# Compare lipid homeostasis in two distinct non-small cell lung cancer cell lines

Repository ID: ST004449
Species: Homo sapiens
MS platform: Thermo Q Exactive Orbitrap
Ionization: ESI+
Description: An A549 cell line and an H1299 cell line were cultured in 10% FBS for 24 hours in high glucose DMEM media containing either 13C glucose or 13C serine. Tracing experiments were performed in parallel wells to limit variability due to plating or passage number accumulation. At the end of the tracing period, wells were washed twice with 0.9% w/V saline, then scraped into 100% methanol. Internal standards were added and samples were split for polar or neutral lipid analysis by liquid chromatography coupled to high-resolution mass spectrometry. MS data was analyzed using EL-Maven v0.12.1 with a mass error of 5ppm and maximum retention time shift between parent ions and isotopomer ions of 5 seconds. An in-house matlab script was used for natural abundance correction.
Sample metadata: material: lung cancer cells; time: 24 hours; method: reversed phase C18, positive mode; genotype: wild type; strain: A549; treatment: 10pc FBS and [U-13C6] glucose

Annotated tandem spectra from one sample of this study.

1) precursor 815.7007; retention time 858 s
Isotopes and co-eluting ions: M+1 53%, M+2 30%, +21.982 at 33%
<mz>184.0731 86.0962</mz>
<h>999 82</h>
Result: Lipid SM 42:1;O2 (C47H95N2O6P, [M+H]+); chains and positions are not fixed. Confidence 0.93.
Peaks: 86.0962 = C5H12N+ | 184.0731 = C5H15NO4P+

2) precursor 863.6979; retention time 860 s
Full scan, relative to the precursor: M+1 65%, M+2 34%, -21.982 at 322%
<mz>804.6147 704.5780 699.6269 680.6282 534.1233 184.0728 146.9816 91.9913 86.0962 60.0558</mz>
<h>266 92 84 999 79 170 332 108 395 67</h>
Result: Likely formula C49H97N2O6P ([M+Na]+, ion C49H97N2NaO6P+). Class: Sphingolipids. Confidence 0.94.
Peaks: 86.0962 = C5H12N+ | 146.9816 = C2H5NaO4P+ | 680.6282 = C44H83NNaO2+ (loss of C5H14NO4P)

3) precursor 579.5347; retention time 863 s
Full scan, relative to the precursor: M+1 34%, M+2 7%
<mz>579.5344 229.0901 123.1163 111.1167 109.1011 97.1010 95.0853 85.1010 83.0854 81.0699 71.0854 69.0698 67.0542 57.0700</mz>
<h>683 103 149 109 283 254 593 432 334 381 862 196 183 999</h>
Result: Ion formula C37H71O4+; adduct and structure open. Class: Glycerolipids. Confidence 1.00.
Peaks: 57.0700 = C4H9+ | 67.0542 = C5H7+ | 69.0698 = C5H9+ | 71.0854 = C5H11+ | 81.0699 = C6H9+ | 83.0854 = C6H11+ | 85.1010 = C6H13+ | 95.0853 = C7H11+ | 97.1010 = C7H13+ | 109.1011 = C8H13+ | 111.1167 = C8H15+ | 123.1163 = C9H15+ | 579.5344 = C37H71O4+ (precursor)

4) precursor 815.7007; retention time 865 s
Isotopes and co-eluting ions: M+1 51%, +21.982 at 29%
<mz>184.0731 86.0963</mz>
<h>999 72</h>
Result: SM 42:1;O2, C47H95N2O6P, [M+H]+; sphingomyelin by its class-specific fragments.
Peaks: 86.0963 = C5H12N+ | 184.0731 = C5H15NO4P+

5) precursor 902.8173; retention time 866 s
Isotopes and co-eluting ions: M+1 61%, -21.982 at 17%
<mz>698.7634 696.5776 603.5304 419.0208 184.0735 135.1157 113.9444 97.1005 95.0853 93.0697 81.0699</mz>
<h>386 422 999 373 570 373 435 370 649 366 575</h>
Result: The ion is best explained as C57H108NO6+.
Peaks: 81.0699 = C6H9+ | 93.0697 = C7H9+ | 95.0853 = C7H11+ | 97.1005 = C7H13+ | 135.1157 = C10H15+ | 184.0735 = C9H12O4+•

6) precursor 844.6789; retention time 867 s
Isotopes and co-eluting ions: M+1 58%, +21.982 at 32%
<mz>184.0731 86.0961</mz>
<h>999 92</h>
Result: Fragments are those of a phosphatidylcholine. Mass fits PC 40:1, C48H94NO8P, as [M+H]+.
Peaks: 86.0961 = C5H12N+ | 184.0731 = C5H15NO4P+

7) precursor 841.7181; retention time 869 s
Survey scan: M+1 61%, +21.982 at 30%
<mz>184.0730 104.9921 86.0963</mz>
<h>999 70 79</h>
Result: Lipid SM 44:2;O2 (C49H97N2O6P, [M+H]+); chains and positions are not fixed. Confidence 0.93.
Peaks: 86.0963 = C5H12N+ | 184.0730 = C5H15NO4P+

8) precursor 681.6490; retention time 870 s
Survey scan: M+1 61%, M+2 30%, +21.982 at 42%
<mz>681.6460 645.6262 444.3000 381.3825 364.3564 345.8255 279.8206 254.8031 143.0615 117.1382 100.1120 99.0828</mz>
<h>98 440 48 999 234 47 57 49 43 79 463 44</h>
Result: Likely formula C42H84N2O4 ([M+H]+, ion C42H85N2O4+). Class: Fatty Acyls. Confidence 0.99.
Candidates for C42H84N2O4 [M+H]+, with the chance of each: CCCCCCC(O)CCCCCCCCCCC(=O)NCCCCCCNC(=O)CCCCCCCCCCC(O)CCCCCC: 0.30 | none of these: 0.70
Peaks: 100.1120 = C6H14N+ | 117.1382 = C6H17N2+ | 364.3564 = C24H46NO+ | 381.3825 = C24H49N2O+ | 645.6262 = C42H81N2O2+ (loss of 2 H2O) | 681.6460 = C42H85N2O4+ (precursor)

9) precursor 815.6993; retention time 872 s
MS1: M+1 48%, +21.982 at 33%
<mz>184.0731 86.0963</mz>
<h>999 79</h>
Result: SM 42:1;O2, C47H95N2O6P, [M+H]+; sphingomyelin by its class-specific fragments.
Peaks: 86.0963 = C5H12N+ | 184.0731 = C5H15NO4P+

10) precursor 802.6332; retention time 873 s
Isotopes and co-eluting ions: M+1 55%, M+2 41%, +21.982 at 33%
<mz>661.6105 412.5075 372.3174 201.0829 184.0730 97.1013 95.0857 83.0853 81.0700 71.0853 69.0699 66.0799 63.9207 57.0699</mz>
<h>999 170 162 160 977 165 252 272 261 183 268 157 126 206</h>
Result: Ion formula C45H89NO8P+; adduct and structure open. Class: Glycerophospholipids. Confidence 1.00.
Peaks: 57.0699 = C4H9+ | 69.0699 = C5H9+ | 71.0853 = C5H11+ | 81.0700 = C6H9+ | 83.0853 = C6H11+ | 95.0857 = C7H11+ | 97.1013 = C7H13+ | 184.0730 = C5H15NO4P+ | 661.6105 = C43H81O4+ (loss of C2H8NO4P)

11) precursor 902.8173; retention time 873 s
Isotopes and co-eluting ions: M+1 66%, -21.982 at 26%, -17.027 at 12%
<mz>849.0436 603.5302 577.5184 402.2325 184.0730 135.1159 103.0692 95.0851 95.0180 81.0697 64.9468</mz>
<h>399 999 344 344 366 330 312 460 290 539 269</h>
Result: Lipid: TG 54:3 (C57H104O6, [M+NH4]+).
Peaks: 81.0697 = C6H9+ | 95.0851 = C7H11+ | 135.1159 = C10H15+ | 577.5184 = C37H69O4+

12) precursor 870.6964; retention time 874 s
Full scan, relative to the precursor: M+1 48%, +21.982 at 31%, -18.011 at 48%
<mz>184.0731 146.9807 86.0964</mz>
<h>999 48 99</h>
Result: Likely formula C50H96NO8P ([M+H]+, ion C50H97NO8P+). Class: Glycerophospholipids. Confidence 0.95.
Peaks: 86.0964 = C5H12N+ | 184.0731 = C5H15NO4P+

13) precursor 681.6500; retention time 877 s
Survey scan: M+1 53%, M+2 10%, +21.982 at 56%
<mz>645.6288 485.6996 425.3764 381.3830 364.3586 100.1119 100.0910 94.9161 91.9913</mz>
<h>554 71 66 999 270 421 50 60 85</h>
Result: Likely formula C42H84N2O4 ([M+H]+, ion C42H85N2O4+). Class: Fatty Acyls. Confidence 0.98.
Candidates for C42H84N2O4 [M+H]+, with the chance of each: CCCCCCC(O)CCCCCCCCCCC(=O)NCCCCCCNC(=O)CCCCCCCCCCC(O)CCCCCC: 0.30 | none of these: 0.70
Peaks: 100.1119 = C6H14N+ | 381.3830 = C24H49N2O+ | 645.6288 = C42H81N2O2+ (loss of 2 H2O)

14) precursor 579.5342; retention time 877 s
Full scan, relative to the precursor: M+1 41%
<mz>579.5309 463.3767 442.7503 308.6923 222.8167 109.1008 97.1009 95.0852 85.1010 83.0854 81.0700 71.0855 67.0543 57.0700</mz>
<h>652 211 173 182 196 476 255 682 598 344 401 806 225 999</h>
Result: Ion formula C37H71O4+; adduct and structure open. Class: Glycerolipids. Confidence 1.00.
Peaks: 57.0700 = C4H9+ | 67.0543 = C5H7+ | 71.0855 = C5H11+ | 81.0700 = C6H9+ | 83.0854 = C6H11+ | 85.1010 = C6H13+ | 95.0852 = C7H11+ | 97.1009 = C7H13+ | 109.1008 = C8H13+ | 579.5309 = C37H71O4+ (precursor)

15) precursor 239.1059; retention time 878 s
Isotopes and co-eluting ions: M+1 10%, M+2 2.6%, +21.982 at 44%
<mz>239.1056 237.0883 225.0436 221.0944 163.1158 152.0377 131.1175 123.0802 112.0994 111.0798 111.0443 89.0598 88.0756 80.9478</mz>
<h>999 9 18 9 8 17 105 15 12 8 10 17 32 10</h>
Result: Best structure, with high confidence: 4-(2-Hydroxyethyl)-1-piperazineethanesulfonic acid, O=S(=O)(O)CCN1CCN(CCO)CC1 (C8H18N2O4S, [M+H]+). Class: Diazinanes. Confidence 0.97.
Candidates for C8H18N2O4S [M+H]+, with the chance of each: 4-(2-Hydroxyethyl)-1-piperazineethanesulfonic acid, O=S(=O)(O)CCN1CCN(CCO)CC1: 0.97 | none of these: 0.03
Peaks: 88.0756 = C4H10NO+ (loss of C4H9NO3S) | 89.0598 = C4H9O2+ (loss of C4H10N2O2S) | 111.0443 = C6H7O2+ (loss of C2H12N2O2S) | 111.0798 = C7H11O+ (loss of CH8N2O3S) | 123.0802 = C8H11O+ (loss of H8N2O3S) | 131.1175 = C6H15N2O+ (piece *N1CCN(CCO)CC1) | 152.0377 = C4H10NO3S+ (loss of C4H9NO) | 221.0944 = C8H17N2O3S+ (loss of H2O) | 239.1056 = C8H19N2O4S+ (precursor)

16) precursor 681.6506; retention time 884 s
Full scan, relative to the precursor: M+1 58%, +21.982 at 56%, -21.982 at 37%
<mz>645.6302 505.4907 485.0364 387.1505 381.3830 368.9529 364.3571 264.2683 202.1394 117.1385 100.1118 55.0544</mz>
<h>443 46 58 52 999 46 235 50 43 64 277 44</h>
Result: Likely formula C42H84N2O4 ([M+H]+, ion C42H85N2O4+). Class: Fatty Acyls. Confidence 0.98.
Candidates for C42H84N2O4 [M+H]+, with the chance of each: CCCCCCC(O)CCCCCCCCCCC(=O)NCCCCCCNC(=O)CCCCCCCCCCC(O)CCCCCC: 0.30 | none of these: 0.70
Peaks: 55.0544 = C4H7+ | 100.1118 = C6H14N+ | 117.1385 = C6H17N2+ | 264.2683 = C18H34N+ | 364.3571 = C24H46NO+ | 381.3830 = C24H49N2O+ | 645.6302 = C42H81N2O2+ (loss of 2 H2O)

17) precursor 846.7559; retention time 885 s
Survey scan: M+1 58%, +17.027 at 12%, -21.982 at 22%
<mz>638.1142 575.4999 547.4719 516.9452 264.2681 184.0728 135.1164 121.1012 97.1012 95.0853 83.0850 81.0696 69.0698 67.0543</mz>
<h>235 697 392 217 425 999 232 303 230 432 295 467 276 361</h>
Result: Precursor ion composition C53H100NO6+; no structure assigned.
Peaks: 67.0543 = C5H7+ | 69.0698 = C5H9+ | 81.0696 = C6H9+ | 83.0850 = C6H11+ | 95.0853 = C7H11+ | 97.1012 = C7H13+ | 121.1012 = C9H13+ | 135.1164 = C10H15+ | 184.0728 = C9H12O4+• | 264.2681 = C18H34N+ | 547.4719 = C35H63O4+

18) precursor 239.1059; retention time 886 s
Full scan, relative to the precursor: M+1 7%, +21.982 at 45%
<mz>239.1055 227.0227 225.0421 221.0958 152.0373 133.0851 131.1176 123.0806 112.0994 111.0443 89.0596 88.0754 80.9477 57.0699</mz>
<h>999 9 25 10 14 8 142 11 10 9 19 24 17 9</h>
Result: Best structure, with high confidence: 4-(2-Hydroxyethyl)-1-piperazineethanesulfonic acid, O=S(=O)(O)CCN1CCN(CCO)CC1 (C8H18N2O4S, [M+H]+). Class: Diazinanes. Confidence 0.98.
Candidates for C8H18N2O4S [M+H]+, with the chance of each: 4-(2-Hydroxyethyl)-1-piperazineethanesulfonic acid, O=S(=O)(O)CCN1CCN(CCO)CC1: 0.98 | none of these: 0.02
Peaks: 57.0699 = C4H9+ (loss of C4H10N2O4S) | 88.0754 = C4H10NO+ (loss of C4H9NO3S) | 89.0596 = C4H9O2+ (loss of C4H10N2O2S) | 111.0443 = C6H7O2+ (loss of C2H12N2O2S) | 123.0806 = C8H11O+ (loss of H8N2O3S) | 131.1176 = C6H15N2O+ (piece *N1CCN(CCO)CC1) | 133.0851 = C6H13O3+ (loss of C2H6N2OS) | 152.0373 = C4H10NO3S+ (loss of C4H9NO) | 221.0958 = C8H17N2O3S+ (loss of H2O) | 239.1055 = C8H19N2O4S+ (precursor)

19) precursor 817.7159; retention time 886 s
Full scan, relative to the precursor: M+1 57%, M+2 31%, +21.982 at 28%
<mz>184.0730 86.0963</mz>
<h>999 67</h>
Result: Lipid: SM 42:0;O2 (C47H97N2O6P, [M+H]+).
Peaks: 86.0963 = C5H12N+ | 184.0730 = C5H15NO4P+

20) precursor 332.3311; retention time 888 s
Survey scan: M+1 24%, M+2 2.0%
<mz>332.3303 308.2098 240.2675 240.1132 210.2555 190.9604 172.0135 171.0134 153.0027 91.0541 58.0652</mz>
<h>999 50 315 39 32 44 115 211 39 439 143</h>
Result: [M]+ of C23H42N: Benzyl-dimethyl-tetradecylammonium, CCCCCCCCCCCCCC[N+](C)(C)Cc1ccccc1, or an isomer much like it. Class: Benzene and substituted derivatives. Confidence 0.98.
Candidates for C23H42N [M]+, with the chance of each: Benzyl-dimethyl-tetradecylammonium, CCCCCCCCCCCCCC[N+](C)(C)Cc1ccccc1: 0.48 | none of these: 0.52
Peaks: 58.0652 = C3H8N+ | 91.0541 = C7H7+ | 240.2675 = C16H34N+ (loss of C7H8) | 332.3303 = C23H42N+ (precursor)

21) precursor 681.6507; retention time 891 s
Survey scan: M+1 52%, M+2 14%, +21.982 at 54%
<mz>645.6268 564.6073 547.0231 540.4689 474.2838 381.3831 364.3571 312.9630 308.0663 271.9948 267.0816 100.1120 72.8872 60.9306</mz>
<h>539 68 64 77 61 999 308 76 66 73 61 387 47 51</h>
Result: Likely formula C42H84N2O4 ([M+H]+, ion C42H85N2O4+). Class: Fatty Acyls. Confidence 0.96.
Candidates for C42H84N2O4 [M+H]+, with the chance of each: CCCCCCC(O)CCCCCCCCCCC(=O)NCCCCCCNC(=O)CCCCCCCCCCC(O)CCCCCC: 0.30 | none of these: 0.70
Peaks: 100.1120 = C6H14N+ | 364.3571 = C24H46NO+ | 381.3831 = C24H49N2O+ | 564.6073 = C38H78NO+ (loss of C4H7NO3) | 645.6268 = C42H81N2O2+ (loss of 2 H2O)

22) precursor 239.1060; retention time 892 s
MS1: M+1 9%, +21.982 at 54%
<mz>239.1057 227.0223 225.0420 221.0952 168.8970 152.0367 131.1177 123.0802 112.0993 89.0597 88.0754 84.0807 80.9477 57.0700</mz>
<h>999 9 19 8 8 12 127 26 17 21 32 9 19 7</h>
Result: Best structure, with high confidence: 4-(2-Hydroxyethyl)-1-piperazineethanesulfonic acid, O=S(=O)(O)CCN1CCN(CCO)CC1 (C8H18N2O4S, [M+H]+). Class: Diazinanes. Confidence 0.98.
Candidates for C8H18N2O4S [M+H]+, with the chance of each: 4-(2-Hydroxyethyl)-1-piperazineethanesulfonic acid, O=S(=O)(O)CCN1CCN(CCO)CC1: 0.98 | none of these: 0.02
Peaks: 57.0700 = C4H9+ (loss of C4H10N2O4S) | 84.0807 = C5H10N+ (loss of C3H9NO4S) | 88.0754 = C4H10NO+ (loss of C4H9NO3S) | 89.0597 = C4H9O2+ (loss of C4H10N2O2S) | 123.0802 = C8H11O+ (loss of H8N2O3S) | 131.1177 = C6H15N2O+ (piece *N1CCN(CCO)CC1) | 152.0367 = C4H10NO3S+ (loss of C4H9NO) | 221.0952 = C8H17N2O3S+ (loss of H2O) | 239.1057 = C8H19N2O4S+ (precursor)

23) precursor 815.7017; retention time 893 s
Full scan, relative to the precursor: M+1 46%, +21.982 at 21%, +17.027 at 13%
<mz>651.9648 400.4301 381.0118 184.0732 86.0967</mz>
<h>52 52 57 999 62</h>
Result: Lipid: SM 42:1;O2 (C47H95N2O6P, [M+H]+). Only the total of carbons and double bonds is known.
Peaks: 86.0967 = C5H12N+ | 184.0732 = C5H15NO4P+

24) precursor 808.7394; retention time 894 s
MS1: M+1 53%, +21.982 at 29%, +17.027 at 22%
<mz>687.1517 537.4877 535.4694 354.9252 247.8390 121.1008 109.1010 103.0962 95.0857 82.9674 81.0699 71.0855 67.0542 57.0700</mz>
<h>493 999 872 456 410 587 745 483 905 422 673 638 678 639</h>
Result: Tentative composition C50H98NO6+.
Peaks: 57.0700 = C4H9+ | 67.0542 = C5H7+ | 71.0855 = C5H11+ | 81.0699 = C6H9+ | 95.0857 = C7H11+ | 109.1010 = C8H13+ | 121.1008 = C9H13+ | 535.4694 = C34H63O4+ | 537.4877 = C34H65O4+

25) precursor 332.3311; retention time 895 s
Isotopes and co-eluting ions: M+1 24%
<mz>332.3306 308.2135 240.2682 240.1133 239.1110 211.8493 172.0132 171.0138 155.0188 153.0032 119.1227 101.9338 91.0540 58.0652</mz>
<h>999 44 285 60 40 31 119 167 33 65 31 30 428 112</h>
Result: [M]+ of C23H42N: Benzyl-dimethyl-tetradecylammonium, CCCCCCCCCCCCCC[N+](C)(C)Cc1ccccc1, or an isomer much like it. Class: Benzene and substituted derivatives. Confidence 0.98.
Candidates for C23H42N [M]+, with the chance of each: Benzyl-dimethyl-tetradecylammonium, CCCCCCCCCCCCCC[N+](C)(C)Cc1ccccc1: 0.48 | none of these: 0.52
Peaks: 58.0652 = C3H8N+ | 91.0540 = C7H7+ | 240.2682 = C16H34N+ (loss of C7H8) | 332.3306 = C23H42N+ (precursor)

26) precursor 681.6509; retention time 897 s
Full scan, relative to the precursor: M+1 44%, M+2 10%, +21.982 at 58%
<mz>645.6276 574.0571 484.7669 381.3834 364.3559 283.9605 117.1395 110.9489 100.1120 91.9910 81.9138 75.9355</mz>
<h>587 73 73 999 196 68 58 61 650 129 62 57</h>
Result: Likely formula C42H84N2O4 ([M+H]+, ion C42H85N2O4+). Class: Fatty Acyls. Confidence 0.97.
Candidates for C42H84N2O4 [M+H]+, with the chance of each: CCCCCCC(O)CCCCCCCCCCC(=O)NCCCCCCNC(=O)CCCCCCCCCCC(O)CCCCCC: 0.30 | none of these: 0.70
Peaks: 100.1120 = C6H14N+ | 364.3559 = C24H46NO+ | 381.3834 = C24H49N2O+ | 645.6276 = C42H81N2O2+ (loss of 2 H2O)

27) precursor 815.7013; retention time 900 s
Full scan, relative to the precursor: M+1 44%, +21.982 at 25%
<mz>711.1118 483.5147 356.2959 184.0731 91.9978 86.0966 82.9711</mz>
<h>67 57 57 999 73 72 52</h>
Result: Lipid: SM 42:1;O2 (C47H95N2O6P, [M+H]+).
Peaks: 86.0966 = C5H12N+ | 184.0731 = C5H15NO4P+

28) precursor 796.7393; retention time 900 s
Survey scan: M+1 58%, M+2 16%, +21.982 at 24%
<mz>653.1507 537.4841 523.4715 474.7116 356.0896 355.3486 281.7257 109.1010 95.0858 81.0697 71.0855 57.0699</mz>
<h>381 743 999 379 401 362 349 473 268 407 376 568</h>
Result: triacylglycerol; TG 46:0; C49H94O6; [M+NH4]+.
Peaks: 57.0699 = C4H9+ | 71.0855 = C5H11+ | 81.0697 = C6H9+ | 95.0858 = C7H11+ | 109.1010 = C8H13+ | 523.4715 = C33H63O4+

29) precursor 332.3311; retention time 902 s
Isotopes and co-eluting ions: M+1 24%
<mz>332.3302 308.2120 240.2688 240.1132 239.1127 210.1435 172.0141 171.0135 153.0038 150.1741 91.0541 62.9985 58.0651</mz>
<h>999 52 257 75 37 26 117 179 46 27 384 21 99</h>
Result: [M]+ of C23H42N: Benzyl-dimethyl-tetradecylammonium, CCCCCCCCCCCCCC[N+](C)(C)Cc1ccccc1, or an isomer much like it. Class: Benzene and substituted derivatives. Confidence 0.98.
Candidates for C23H42N [M]+, with the chance of each: Benzyl-dimethyl-tetradecylammonium, CCCCCCCCCCCCCC[N+](C)(C)Cc1ccccc1: 0.48 | none of these: 0.52
Peaks: 58.0651 = C3H8N+ | 91.0541 = C7H7+ | 240.2688 = C16H34N+ (loss of C7H8) | 332.3302 = C23H42N+ (precursor)

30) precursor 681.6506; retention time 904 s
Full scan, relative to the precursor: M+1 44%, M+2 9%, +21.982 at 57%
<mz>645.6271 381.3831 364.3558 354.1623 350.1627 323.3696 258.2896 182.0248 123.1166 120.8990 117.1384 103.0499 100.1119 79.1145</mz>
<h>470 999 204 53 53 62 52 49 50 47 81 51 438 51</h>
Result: Likely formula C42H84N2O4 ([M+H]+, ion C42H85N2O4+). Class: Fatty Acyls. Confidence 0.97.
Candidates for C42H84N2O4 [M+H]+, with the chance of each: CCCCCCC(O)CCCCCCCCCCC(=O)NCCCCCCNC(=O)CCCCCCCCCCC(O)CCCCCC: 0.30 | none of these: 0.70
Peaks: 100.1119 = C6H14N+ | 103.0499 = C3H7N2O2+ | 117.1384 = C6H17N2+ | 123.1166 = C9H15+ | 364.3558 = C24H46NO+ | 381.3831 = C24H49N2O+ | 645.6271 = C42H81N2O2+ (loss of 2 H2O)

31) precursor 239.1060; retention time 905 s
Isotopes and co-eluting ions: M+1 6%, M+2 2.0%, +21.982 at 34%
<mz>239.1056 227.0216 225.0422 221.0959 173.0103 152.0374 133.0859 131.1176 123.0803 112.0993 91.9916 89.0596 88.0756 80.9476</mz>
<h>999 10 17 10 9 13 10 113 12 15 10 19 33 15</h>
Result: Best structure, with high confidence: 4-(2-Hydroxyethyl)-1-piperazineethanesulfonic acid, O=S(=O)(O)CCN1CCN(CCO)CC1 (C8H18N2O4S, [M+H]+). Class: Diazinanes. Confidence 0.97.
Candidates for C8H18N2O4S [M+H]+, with the chance of each: 4-(2-Hydroxyethyl)-1-piperazineethanesulfonic acid, O=S(=O)(O)CCN1CCN(CCO)CC1: 0.97 | none of these: 0.03
Peaks: 88.0756 = C4H10NO+ (loss of C4H9NO3S) | 89.0596 = C4H9O2+ (loss of C4H10N2O2S) | 123.0803 = C8H11O+ (loss of H8N2O3S) | 131.1176 = C6H15N2O+ (piece *N1CCN(CCO)CC1) | 133.0859 = C6H13O3+ (loss of C2H6N2OS) | 152.0374 = C4H10NO3S+ (loss of C4H9NO) | 221.0959 = C8H17N2O3S+ (loss of H2O) | 239.1056 = C8H19N2O4S+ (precursor)

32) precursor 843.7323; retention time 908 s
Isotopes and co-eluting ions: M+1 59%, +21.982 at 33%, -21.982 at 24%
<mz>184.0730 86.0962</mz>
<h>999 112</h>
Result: Lipid: SM 44:1;O2 (C49H99N2O6P, [M+H]+). Only the total of carbons and double bonds is known.
Peaks: 86.0962 = C5H12N+ | 184.0730 = C5H15NO4P+

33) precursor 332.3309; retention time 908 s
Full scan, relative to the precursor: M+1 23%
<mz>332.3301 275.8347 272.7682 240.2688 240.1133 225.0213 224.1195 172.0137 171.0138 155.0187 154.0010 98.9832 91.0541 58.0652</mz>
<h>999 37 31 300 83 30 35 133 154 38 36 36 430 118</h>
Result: [M]+ of C23H42N: Benzyl-dimethyl-tetradecylammonium, CCCCCCCCCCCCCC[N+](C)(C)Cc1ccccc1, or an isomer much like it. Class: Benzene and substituted derivatives. Confidence 0.96.
Candidates for C23H42N [M]+, with the chance of each: Benzyl-dimethyl-tetradecylammonium, CCCCCCCCCCCCCC[N+](C)(C)Cc1ccccc1: 0.47 | none of these: 0.53
Peaks: 58.0652 = C3H8N+ | 91.0541 = C7H7+ | 240.2688 = C16H34N+ (loss of C7H8) | 332.3301 = C23H42N+ (precursor)
